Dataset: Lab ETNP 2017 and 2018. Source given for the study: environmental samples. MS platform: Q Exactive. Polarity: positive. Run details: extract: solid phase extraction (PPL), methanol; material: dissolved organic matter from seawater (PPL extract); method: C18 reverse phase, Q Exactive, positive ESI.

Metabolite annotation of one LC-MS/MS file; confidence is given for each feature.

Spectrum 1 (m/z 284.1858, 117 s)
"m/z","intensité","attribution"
"284.186","999","precursor"
"266.212","20",""
"266.176","73","C15H24NO3+ (loss of H2O)"
"266.140","27",""
"266.102","51",""
"266.066","20",""
"248.092","20",""
"238.144","12","C13H20NO3+ (loss of C2H6O)"
"238.107","23",""
"226.144","160","C12H20NO3+ (loss of C3H6O)"
"224.165","27","C13H22NO2+ (loss of C2H4O2)"
"224.092","16",""
"220.135","13",""
"220.097","26",""
"216.123","23","C10H18NO4+ (loss of C5H8)"
"206.154","21","C13H20NO+ (loss of C2H6O3)"
"206.082","15",""
"196.097","12","C10H14NO3+ (loss of C5H12O)"
"178.087","14",""
"114.056","13","C5H8NO2+ (loss of C10H18O2)"
"112.076","15","C6H10NO+ (loss of C9H16O3)"
"111.044","12","C6H7O2+ (loss of C9H19NO2)"
Which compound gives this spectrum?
Composition C15H26NO4+; not identified further. (p = 0.91)

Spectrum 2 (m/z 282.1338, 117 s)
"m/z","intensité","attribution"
"282.134","999","precursor"
"264.123","37","C14H18NO4+ (loss of H2O)"
"240.123","65","C12H18NO4+ (loss of C2H2O)"
"236.128","302","C13H18NO3+ (loss of CH2O2)"
"224.092","134","C11H14NO4+ (loss of C3H6O)"
"222.113","31","C12H16NO3+ (loss of C2H4O2)"
"218.118","28","C13H16NO2+ (loss of CH2O2 + H2O)"
"206.081","17","C11H12NO3+ (loss of C3H8O2)"
"194.118","117","C11H16NO2+ (loss of C3H4O3)"
"191.107","59","C12H15O2+ (loss of C2H5NO3)"
"178.086","151","C10H12NO2+ (loss of C4H8O3)"
"176.107","22","C11H14NO+ (loss of C3H6O4)"
"160.076","36","C10H10NO+ (loss of C4H10O4)"
"151.075","93","C9H11O2+ (loss of C5H9NO3)"
"149.096","91","C10H13O+ (loss of C4H7NO4)"
"132.081","25","C9H10N+ (loss of C5H10O5)"
"131.086","17","C10H11+ (loss of C4H9NO5)"
"111.081","17","C7H11O+ (loss of C7H9NO4)"
"107.086","22","C8H11+ (loss of C6H9NO5)"
"105.070","23","C8H9+ (loss of C6H11NO5)"
"94.065","19","C6H8N+ (loss of C8H12O5)"
"80.050","17","C5H6N+"
Which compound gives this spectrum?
Ion C14H20NO5+, likely [M+H]+ of C14H19NO5; structure open. (p = 0.96).
Structure candidates for C14H19NO5 [M+H]+, most likely first: CC(=O)C=CC=C(C)C1CNC(C(=O)O)C1CC(=O)O (in silico) (0.22) | none of these (0.78)

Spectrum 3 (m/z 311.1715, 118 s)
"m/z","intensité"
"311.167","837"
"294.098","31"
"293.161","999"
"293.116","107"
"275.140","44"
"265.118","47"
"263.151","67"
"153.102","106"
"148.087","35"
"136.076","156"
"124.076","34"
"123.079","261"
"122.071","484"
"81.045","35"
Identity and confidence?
No annotation.

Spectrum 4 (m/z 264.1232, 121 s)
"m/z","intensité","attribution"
"264.124","999","precursor"
"246.152","9",""
"246.135","17",""
"246.113","192","C14H16NO3+ (loss of H2O)"
"246.076","10",""
"236.128","7",""
"231.113","10",""
"228.102","27","C14H14NO2+ (loss of 2 H2O)"
"222.112","11","C12H16NO3+ (loss of C2H2O)"
"220.132","15",""
"218.118","71","C13H16NO2+ (loss of CH2O2)"
"218.082","9","C12H12NO3+ (loss of C2H6O)"
"204.101","10","C12H14NO2+ (loss of C2H4O2)"
"203.094","16",""
"202.123","9","C13H16NO+ (loss of CH2O3)"
"200.107","14","C13H14NO+ (loss of CH2O2 + H2O)"
"196.097","7",""
"190.085","10","C11H12NO2+ (loss of C3H6O2)"
"174.092","7",""
"160.112","28","C11H14N+ (loss of C3H4O4)"
"150.128","13","C10H16N+ (loss of C4H2O4)"
"95.049","7",""
What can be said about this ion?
Composition C14H18NO4+; not identified further. (p = 1.00)

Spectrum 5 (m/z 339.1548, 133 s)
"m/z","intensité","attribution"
"339.156","999","precursor"
"322.131","64",""
"322.093","40",""
"321.145","312","C16H21N2O5+ (loss of H2O)"
"321.107","165",""
"304.118","29","C16H18NO5+ (loss of H2O + NH3)"
"303.133","100","C16H19N2O4+ (loss of 2 H2O)"
"303.096","68",""
"295.200","49",""
"293.149","31","C15H21N2O4+ (loss of CH2O2)"
"293.112","67",""
"279.098","41","C13H15N2O5+ (loss of C3H8O)"
"276.087","28","C14H14NO5+ (loss of C2H9NO)"
"275.137","56",""
"275.100","53",""
"232.097","29","C13H14NO3+ (loss of C3H9NO3)"
"229.086","28","C14H13O3+ (loss of C2H10N2O3)"
"201.091","26","C13H13O2+ (loss of C3H10N2O4)"
"187.075","29","C12H11O2+ (loss of C4H12N2O4)"
"161.096","27","C11H13O+ (loss of C5H10N2O5)"
"124.076","29","C7H10NO+"
"111.044","74","C6H7O2+"
Best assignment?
Composition C16H23N2O6+; not identified further. (p = 0.94).
Structure candidates for C16H22N2O6 [M+H]+, most likely first: Pyriferine b, C=C1CCC(OC)C(=O)C1=C(O)C1(C)NC(=O)CCC(N)C(=O)O1 (0.13) | none of these (0.87)

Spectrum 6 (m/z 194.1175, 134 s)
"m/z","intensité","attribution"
"194.118","999","precursor"
"176.107","479","C11H14NO+ (loss of H2O)"
"176.072","41",""
"176.034","19",""
"166.086","40","C9H12NO2+ (loss of C2H4)"
"148.112","111","C10H14N+ (loss of CH2O2)"
"148.075","22","C9H10NO+ (loss of C2H6O)"
"135.044","259","C8H7O2+ (loss of C3H9N)"
"134.096","16",""
"124.050","16",""
"107.049","25","C7H7O+ (loss of C4H9NO)"
What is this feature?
Composition C11H16NO2+; not identified further. (p = 1.00)

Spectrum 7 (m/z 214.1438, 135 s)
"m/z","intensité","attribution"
"214.144","999","precursor"
"196.133","262","C11H18NO2+ (loss of H2O)"
"196.096","27",""
"196.061","31",""
"196.024","47",""
"178.123","52","C11H16NO+ (loss of 2 H2O)"
"168.065","24",""
"158.028","31",""
"154.123","159","C9H16NO+ (loss of C2H4O2)"
"142.086","83","C7H12NO2+ (loss of C4H8O)"
"141.001","51",""
"136.112","347","C9H14N+ (loss of C2H6O3)"
"133.101","112",""
"124.076","24","C7H10NO+ (loss of C4H10O2)"
"119.086","214","C9H11+ (loss of C2H9NO3)"
"105.070","42","C8H9+ (loss of C3H11NO3)"
"95.086","31","C7H11+ (loss of C4H9NO3)"
"95.049","41","C6H7O+ (loss of C5H13NO2)"
"93.070","47","C7H9+ (loss of C4H11NO3)"
"91.054","39","C7H7+ (loss of C4H13NO3)"
"88.039","34","C3H6NO2+ (loss of C8H14O)"
"82.065","20","C5H8N+ (loss of C6H12O3)"
What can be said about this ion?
Composition C11H20NO3+; not identified further. (p = 1.00)

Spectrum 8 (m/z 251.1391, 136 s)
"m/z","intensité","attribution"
"251.140","999","precursor"
"233.129","191","C13H17N2O2+ (loss of H2O)"
"233.093","162",""
"223.144","25","C12H19N2O2+ (loss of CO)"
"219.113","36","C12H15N2O2+ (loss of CH4O)"
"215.119","35",""
"205.135","31",""
"205.098","21","C11H13N2O2+ (loss of C2H6O)"
"190.086","25","C11H12NO2+ (loss of C2H7NO)"
"189.138","44","C12H17N2+ (loss of CH2O3)"
"189.102","13","C11H13N2O+ (loss of C2H6O2)"
"187.075","13","C12H11O2+ (loss of CH8N2O)"
"178.087","12","C10H12NO2+ (loss of C3H7NO)"
"177.091","15","C11H13O2+ (loss of C2H6N2O)"
"159.081","17","C11H11O+ (loss of C2H8N2O2)"
"151.087","20","C8H11N2O+ (loss of C5H8O2)"
"138.102","29",""
"138.055","21","C7H8NO2+ (loss of C6H11NO)"
"131.086","14","C10H11+ (loss of C3H8N2O3)"
"119.086","15","C9H11+ (loss of C4H8N2O3)"
"107.086","12","C8H11+ (loss of C5H8N2O3)"
"93.070","15","C7H9+ (loss of C6H10N2O3)"
Identity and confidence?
Composition C13H19N2O3+; not identified further. (p = 0.95)

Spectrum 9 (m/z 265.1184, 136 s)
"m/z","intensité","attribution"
"265.119","999","precursor"
"248.092","41","C13H14NO4+ (loss of NH3)"
"247.145","96",""
"247.108","355","C13H15N2O3+ (loss of H2O)"
"247.069","18",""
"237.123","17","C12H17N2O3+ (loss of CO)"
"230.082","19","C13H12NO3+ (loss of H2O + NH3)"
"229.098","84","C13H13N2O2+ (loss of 2 H2O)"
"221.129","35","C12H17N2O2+ (loss of CO2)"
"220.097","18","C12H14NO3+ (loss of CH3NO)"
"219.150","17",""
"219.115","59",""
"203.118","64","C12H15N2O+ (loss of CH2O3)"
"202.086","25","C12H12NO2+ (loss of CH5NO2)"
"201.104","38",""
"192.090","17",""
"187.087","21","C11H11N2O+ (loss of C2H6O3)"
"173.096","16","C12H13O+ (loss of CH4N2O3)"
"159.081","19","C11H11O+ (loss of C2H6N2O3)"
"131.085","21","C10H11+ (loss of C3H6N2O4)"
"107.085","20","C8H11+ (loss of C5H6N2O4)"
"93.070","19","C7H9+ (loss of C6H8N2O4)"
Annotation?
Tentative composition C13H17N2O4+. (p = 0.75)

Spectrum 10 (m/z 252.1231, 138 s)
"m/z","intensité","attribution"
"252.123","187","precursor"
"234.113","999","C13H16NO3+ (loss of H2O)"
Annotation?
Ion C13H18NO4+, likely [M+H]+ of C13H17NO4; structure open. (p = 0.96)

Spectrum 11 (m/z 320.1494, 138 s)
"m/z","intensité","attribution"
"320.150","999","precursor"
"303.102","28",""
"302.141","147",""
"302.113","100",""
"285.096","55",""
"284.129","37","C17H18NO3+ (loss of 2 H2O)"
"278.139","63","C15H20NO4+ (loss of C2H2O)"
"274.121","170","C16H18O4+•"
"267.122","26","C14H19O5+ (loss of C3H3N)"
"267.088","42",""
"258.149","69","C16H20NO2+ (loss of CH2O3)"
"256.134","33","C16H18NO2+ (loss of CH2O2 + H2O)"
"239.092","41","C12H15O5+ (loss of C5H7N)"
"230.154","149","C15H20NO+ (loss of C2H2O4)"
"221.081","23","C12H13O4+ (loss of C5H9NO)"
"206.050","131",""
"196.134","28","C11H18NO2+ (loss of C6H4O3)"
"164.143","117","C11H18N+ (loss of C6H4O5)"
"151.075","25","C9H11O2+ (loss of C8H11NO3)"
"104.026","357","C7H4O+•"
"95.049","29","C6H7O+"
"81.034","21","C5H5O+"
Which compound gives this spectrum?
Ion C17H22NO5+, likely [M+H]+ of C17H21NO5; structure open. (p = 0.83)

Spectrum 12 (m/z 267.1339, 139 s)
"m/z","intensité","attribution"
"267.134","999","precursor"
"250.106","47",""
"249.124","555","C13H17N2O3+ (loss of H2O)"
"249.087","62",""
"231.113","49","C13H15N2O2+ (loss of 2 H2O)"
"222.112","27","C12H16NO3+ (loss of CH3NO)"
"221.130","54",""
"221.081","19",""
"205.134","24","C12H17N2O+ (loss of CH2O3)"
"204.102","21",""
"203.120","50",""
"203.070","19",""
"199.116","45",""
"198.113","18",""
"189.103","87","C11H13N2O+ (loss of C2H6O3)"
"179.082","18",""
"177.139","25","C11H17N2+ (loss of C2H2O4)"
"175.075","23","C11H11O2+ (loss of C2H8N2O2)"
"124.076","19",""
"105.070","19",""
"95.049","24","C6H7O+ (loss of C7H12N2O3)"
"93.070","20",""
What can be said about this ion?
Composition C13H19N2O4+; not identified further. (p = 0.95)

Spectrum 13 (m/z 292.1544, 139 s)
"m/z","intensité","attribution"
"292.155","999","precursor"
"274.145","49","C16H20NO3+ (loss of H2O)"
"274.108","109",""
"250.129","36",""
"246.110","26",""
"214.086","27","C13H12NO2+ (loss of C3H10O2)"
"204.123","47","C9H18NO4+ (loss of C7H4)"
"196.097","31","C10H14NO3+ (loss of C6H8O)"
"192.065","116","C10H10NO3+ (loss of C6H12O)"
"182.081","91","C9H12NO3+ (loss of C7H10O)"
"176.143","34","C12H18N+ (loss of C4H4O4)"
"168.065","45","C8H10NO3+ (loss of C8H12O)"
"154.086","67","C8H12NO2+ (loss of C8H10O2)"
"150.055","66","C8H8NO2+ (loss of C8H14O2)"
"148.076","40","C9H10NO+ (loss of C7H12O3)"
"140.071","32","C7H10NO2+ (loss of C9H12O2)"
"138.055","39","C7H8NO2+ (loss of C9H14O2)"
"126.055","36","C6H8NO2+ (loss of C10H14O2)"
"124.076","32","C7H10NO+ (loss of C9H12O3)"
"124.039","28","C6H6NO2+ (loss of C10H16O2)"
"122.060","90","C7H8NO+ (loss of C9H14O3)"
"89.060","32",""
Best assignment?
Composition C16H22NO4+; not identified further. (p = 0.99)

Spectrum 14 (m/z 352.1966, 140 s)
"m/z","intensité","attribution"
"335.124","88",""
"334.190","109",""
"334.133","142",""
"334.096","66",""
"288.125","51",""
"288.089","40",""
"192.123","77","C8H18NO4+ (loss of C7H12O4)"
"174.113","999","C8H16NO3+ (loss of C7H14O5)"
"160.097","119","C7H14NO3+ (loss of C8H16O5)"
"143.070","278","C7H11O3+"
"130.087","56","C6H12NO2+"
"125.060","110","C7H9O2+"
"113.060","84","C6H9O2+"
"112.076","107","C6H10NO+"
"111.044","78","C6H7O2+"
"101.060","44","C5H9O2+"
"98.060","55","C5H8NO+"
"97.065","231","C6H9O+"
"95.049","41","C6H7O+"
"88.076","74","C4H10NO+"
"85.029","346","C4H5O2+"
"83.049","92","C5H7O+"
What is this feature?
Tentative composition C15H30NO8+. (p = 0.90)

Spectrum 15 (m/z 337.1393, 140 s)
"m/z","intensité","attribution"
"337.140","999","precursor"
"320.116","15",""
"319.129","282","C16H19N2O5+ (loss of H2O)"
"319.092","26",""
"309.144","9",""
"305.113","10",""
"301.118","122","C16H17N2O4+ (loss of 2 H2O)"
"293.150","15","C15H21N2O4+ (loss of CO2)"
"291.133","25","C15H19N2O4+ (loss of CH2O2)"
"283.108","24","C16H15N2O3+ (loss of 3 H2O)"
"277.118","10",""
"275.139","31","C15H19N2O3+ (loss of CH2O3)"
"273.122","30",""
"259.109","13","C14H15N2O3+ (loss of C2H6O3)"
"255.111","15",""
"247.109","25",""
"246.099","49","C13H14N2O3+•"
"241.098","10",""
"229.100","13",""
"228.088","13",""
Annotation?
Ion C16H21N2O6+, likely [M+H]+ of C16H20N2O6; structure open. (p = 0.92)

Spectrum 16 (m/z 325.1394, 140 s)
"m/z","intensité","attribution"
"325.141","999","precursor"
"308.113","109","C15H18NO6+ (loss of NH3)"
"307.130","449",""
"307.092","82",""
"290.103","49","C15H16NO5+ (loss of H2O + NH3)"
"289.117","137",""
"280.117","56",""
"279.134","105","C14H19N2O4+ (loss of CH2O2)"
"279.087","38","C14H15O6+ (loss of CH6N2)"
"265.120","41",""
"263.142","50",""
"262.108","63","C14H16NO4+ (loss of CH5NO2)"
"261.126","67",""
"261.075","43",""
"173.096","40","C12H13O+ (loss of C3H8N2O5)"
"163.042","421",""
"145.032","131",""
"124.076","60","C7H10NO+"
"123.080","50",""
"122.071","39",""
"99.044","44","C5H7O2+"
"81.034","614","C5H5O+"
What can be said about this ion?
Composition C15H21N2O6+; not identified further. (p = 0.99)

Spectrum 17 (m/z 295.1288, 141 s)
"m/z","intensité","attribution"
"295.129","855","precursor"
"278.102","61","C14H16NO5+ (loss of NH3)"
"277.154","118",""
"277.118","418","C14H17N2O4+ (loss of H2O)"
"277.071","902",""
"259.144","39",""
"259.107","77","C14H15N2O3+ (loss of 2 H2O)"
"250.107","36",""
"249.125","85",""
"249.073","59",""
"235.109","44",""
"235.060","999","C12H11O5+ (loss of C2H8N2)"
"233.129","95","C13H17N2O2+ (loss of CH2O3)"
"232.096","46","C13H14NO3+ (loss of CH5NO2)"
"231.113","48","C13H15N2O2+ (loss of CH2O2 + H2O)"
"207.065","73","C11H11O4+ (loss of C3H8N2O)"
"203.069","36",""
"195.077","42","C9H11N2O3+ (loss of C5H8O2)"
"193.050","369","C10H9O4+ (loss of C4H10N2O)"
"189.090","49","C12H13O2+ (loss of C2H6N2O3)"
"165.055","54","C9H9O3+ (loss of C5H10N2O2)"
"151.039","252","C8H7O3+ (loss of C6H12N2O2)"
What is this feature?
Composition C14H19N2O5+; not identified further. (p = 1.00).
Structure candidates for C14H18N2O5 [M+H]+, most likely first: NC(=O)CCC(NC(Cc1ccccc1)C(=O)O)C(=O)O (0.16) | Glutamylphenylalanine, NC(CCC(=O)NC(Cc1ccccc1)C(=O)O)C(=O)O (0.04) | none of these (0.80)

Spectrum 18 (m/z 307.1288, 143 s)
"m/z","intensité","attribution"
"307.130","999","precursor"
"290.103","34","C15H16NO5+ (loss of NH3)"
"289.155","55",""
"289.119","298","C15H17N2O4+ (loss of H2O)"
"289.082","39",""
"275.147","29",""
"271.108","43","C15H15N2O3+ (loss of 2 H2O)"
"263.140","45","C14H19N2O3+ (loss of CO2)"
"261.122","55",""
"245.129","102","C14H17N2O2+ (loss of CH2O3)"
"244.098","30","C14H14NO3+ (loss of CH5NO2)"
"243.112","27",""
"201.091","27","C13H13O2+ (loss of C2H6N2O3)"
"173.096","28","C12H13O+ (loss of C3H6N2O4)"
"159.081","26","C11H11O+ (loss of C4H8N2O4)"
"137.060","24","C8H9O2+ (loss of C7H10N2O3)"
"124.076","23","C7H10NO+ (loss of C8H9NO4)"
"122.071","60",""
"109.065","26","C7H9O+ (loss of C8H10N2O4)"
"99.044","26","C5H7O2+"
"95.049","24","C6H7O+"
"83.050","23","C5H7O+"
Annotation?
Composition C15H19N2O5+; not identified further. (p = 1.00)

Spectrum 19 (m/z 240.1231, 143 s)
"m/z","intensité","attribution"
"240.124","999","precursor"
"222.185","74",""
"222.149","58",""
"222.113","613","C12H16NO3+ (loss of H2O)"
"222.078","116",""
"208.060","44",""
"204.102","680","C12H14NO2+ (loss of 2 H2O)"
"194.117","99","C11H16NO2+ (loss of CH2O2)"
"194.081","73","C10H12NO3+ (loss of C2H6O)"
"182.154","99",""
"180.065","42","C9H10NO3+ (loss of C3H8O)"
"178.123","153","C11H16NO+ (loss of CH2O3)"
"176.107","433","C11H14NO+ (loss of CH2O2 + H2O)"
"176.071","95","C10H10NO2+ (loss of C2H8O2)"
"166.086","395","C9H12NO2+ (loss of C3H6O2)"
"162.055","44","C9H8NO2+ (loss of C3H10O2)"
"152.071","56","C8H10NO2+ (loss of C4H8O2)"
"148.076","54","C9H10NO+ (loss of C3H8O3)"
"147.068","61",""
"90.063","52",""
"89.060","83","C4H9O2+ (loss of C8H9NO2)"
"84.081","44","C5H10N+ (loss of C7H8O4)"
Best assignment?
Ion C12H18NO4+, likely [M+H]+ of C12H17NO4; structure open. (p = 0.95)

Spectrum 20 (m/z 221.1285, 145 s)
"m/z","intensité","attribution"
"221.129","999","precursor"
"203.118","441","C12H15N2O+ (loss of H2O)"
"203.032","28",""
"193.134","75","C11H17N2O+ (loss of CO)"
"193.062","15",""
"188.095","20",""
"177.139","14",""
"176.107","18","C11H14NO+ (loss of CH3NO)"
"175.123","170","C11H15N2+ (loss of CH2O2)"
"161.096","18","C11H13O+ (loss of CH4N2O)"
"147.080","17",""
"146.084","64","C9H10N2+•"
"133.101","14",""
"129.055","15",""
"111.044","14",""
"105.070","15",""
"101.059","14",""
Identity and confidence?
Composition C12H17N2O2+; not identified further. (p = 1.00)
